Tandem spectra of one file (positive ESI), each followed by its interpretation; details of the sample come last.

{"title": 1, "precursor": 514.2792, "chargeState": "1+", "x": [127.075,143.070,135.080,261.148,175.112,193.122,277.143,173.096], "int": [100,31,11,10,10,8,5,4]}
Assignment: The ion is C29H40NO7+. Class: Benzene and substituted derivatives. Elutes at 5.7 min.
Peak formulas, by exact mass: 277.143: C16H21O4+ | 261.148: C16H21O3+ | 193.122: C12H17O2+ | 175.112: C12H15O+ | 173.096: C12H13O+ | 143.070: C7H11O3+ | 135.080: C9H11O+ | 127.075: C7H11O2+

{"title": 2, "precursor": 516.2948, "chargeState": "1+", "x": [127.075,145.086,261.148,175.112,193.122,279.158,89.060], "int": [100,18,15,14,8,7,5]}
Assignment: C29H42NO7+; most likely C29H38O7 as [M+NH4]+. No structure assigned. Class: Benzene and substituted derivatives. Elutes at 5.8 min.
Peak formulas, by exact mass: 279.158: C16H23O4+ | 261.148: C16H21O3+ | 193.122: C12H17O2+ | 175.112: C12H15O+ | 145.086: C7H13O3+ | 127.075: C7H11O2+
Possible structures for C29H38O7 [M+NH4]+ (probability): C=C(C)C(=O)OC(C)COc1ccc(C(C)(C)c2ccc(OCC(C)OC(=O)C(C)(C)O)cc2)cc1 (in silico) 0.10 | C=C(C)C(=O)OCCCOc1ccc(C(C)(C)c2ccc(OCCCOC(=O)C(C)(C)O)cc2)cc1 (in silico) 0.03 | something else 0.87

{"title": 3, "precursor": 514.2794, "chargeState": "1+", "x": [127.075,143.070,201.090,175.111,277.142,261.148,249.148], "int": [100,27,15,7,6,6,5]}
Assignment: The ion is C29H40NO7+. Class: Benzene and substituted derivatives. Elutes at 6.1 min.
Peak formulas, by exact mass: 277.142: C16H21O4+ | 261.148: C16H21O3+ | 249.148: C15H21O3+ | 201.090: C13H13O2+ | 175.111: C12H15O+ | 143.070: C7H11O3+ | 127.075: C7H11O2+

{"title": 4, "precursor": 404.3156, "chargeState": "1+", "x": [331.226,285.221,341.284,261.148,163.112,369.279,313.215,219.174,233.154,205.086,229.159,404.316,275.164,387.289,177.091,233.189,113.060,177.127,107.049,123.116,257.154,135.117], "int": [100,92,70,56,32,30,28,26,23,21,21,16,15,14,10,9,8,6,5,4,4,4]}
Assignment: C25H42NO3+; most likely C25H38O3 as [M+NH4]+. No structure assigned. Elutes at 6.1 min.
Peak formulas, by exact mass: 404.316: C25H42NO3+ precursor | 387.289: C25H39O3+ (loss of NH3) | 369.279: C25H37O2+ (loss of H2O + NH3) | 341.284: C24H37O+ (loss of CH5NO2) | 331.226: C21H31O3+ (loss of C4H11N) | 285.221: C20H29O+ (loss of C5H13NO2) | 275.164: C17H23O3+ (loss of C8H19N) | 261.148: C16H21O3+ (loss of C9H21N) | 233.189: C16H25O+ (loss of C9H17NO2) | 233.154: C15H21O2+ (loss of C10H21NO) | 229.159: C16H21O+ (loss of C9H21NO2) | 219.174: C15H23O+ (loss of C10H19NO2) | 205.086: C12H13O3+ (loss of C13H29N) | 177.127: C12H17O+ | 177.091: C11H13O2+ | 163.112: C11H15O+ | 135.117: C10H15+ | 123.116: C9H15+ | 113.060: C6H9O2+ | 107.049: C7H7O+

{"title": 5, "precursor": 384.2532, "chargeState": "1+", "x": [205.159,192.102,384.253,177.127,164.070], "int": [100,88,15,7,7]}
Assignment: C24H34NO3+; most likely C24H33NO3 as [M+H]+. No structure assigned. Elutes at 6.2 min.
Peak formulas, by exact mass: 384.253: C24H34NO3+ precursor | 205.159: C14H21O+ (loss of C10H13NO2) | 192.102: C11H14NO2+ (loss of C13H20O) | 177.127: C12H17O+ | 164.070: C9H10NO2+

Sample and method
Species: Homo sapiens
Acquired on: Q Exactive
Clinical group: no disease reported
Method: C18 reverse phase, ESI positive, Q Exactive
Material: tooth powder
Extract: methanol-water (1:1)
Data set: phase2 1000 teeth
